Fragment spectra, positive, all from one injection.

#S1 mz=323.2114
(83.086 3)
(91.054 100) C7H7+
(104.107 2)
(106.065 3)
(156.118 2)
(173.929 3)
(181.101 12) C14H13+
(198.128 31) C14H16N+
(236.858 3)
(276.853 4)
(294.043 3)
(323.212 30) C21H27N2O+ precursor
-> C21H27N2O+; most likely C21H26N2O as [M+H]+. No structure assigned. Likely class: Benzene and substituted derivatives. Eluted at 2.5 min.
Candidates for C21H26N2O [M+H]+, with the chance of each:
- 0.17 3-Cyclohexyl-1,1-dibenzylurea, O=C(NC1CCCCC1)N(Cc1ccccc1)Cc1ccccc1
- 0.83 something else

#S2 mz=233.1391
(56.000 5)
(93.075 6)
(97.076 6) C5H9N2+
(106.090 6)
(109.076 47) C6H9N2+
(110.071 12) C5H8N3+
(124.087 56) C6H10N3+
(129.993 6)
(133.076 8) C8H9N2+
(148.086 11)
(149.082 9) C7H9N4+ loss of C5H8O
(150.077 10)
(150.103 21) C8H12N3+ loss of C4H5NO
(151.838 6)
(173.106 9)
(174.102 51) C10H12N3+ loss of C2H5NO
(175.098 9) C9H11N4+ loss of C3H6O
(175.123 7) C11H15N2+ loss of CH2N2O
(177.079 7)
(191.129 27) C10H15N4+ loss of C2H2O
(192.111 9)
(206.827 6)
(233.141 100) C12H17N4O+ precursor
-> Ion formula C12H17N4O+; adduct and structure open. Eluted at 5.9 min.

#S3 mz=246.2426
(57.070 2) C4H9+
(70.066 5)
(84.960 1)
(88.076 13)
(102.091 5)
(106.086 9)
(115.876 1)
(124.087 2)
(208.883 2)
(226.893 1)
(228.232 11) C14H30NO+ loss of H2O
(243.026 1)
(244.289 1)
(246.243 100) C14H32NO2+ precursor
-> Ion formula C14H32NO2+; adduct and structure open. Eluted at 10.2 min.

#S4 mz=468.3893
(57.070 16) C4H9+
(62.982 5)
(71.086 28) C5H11+
(89.060 100)
(119.110 6)
(133.086 35)
(166.186 6)
(177.112 8)
(213.080 6)
(413.691 8)
-> C24H54NO7+; most likely C24H50O7 as [M+NH4]+. No structure assigned. Likely class: Organooxygen compounds. Eluted at 10.7 min.
Candidates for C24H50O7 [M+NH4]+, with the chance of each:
- 0.53 Hexaethylene glycol monododecyl ether, CCCCCCCCCCCCOCCOCCOCCOCCOCCOCCO
- 0.47 something else

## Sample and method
MS platform: Q Exactive
Method: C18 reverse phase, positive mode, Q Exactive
Run type: blank
Project: ONR Primary - Stool
Keywords: sleep, GNPS, ONR, Stool, Metabolomics
MassIVE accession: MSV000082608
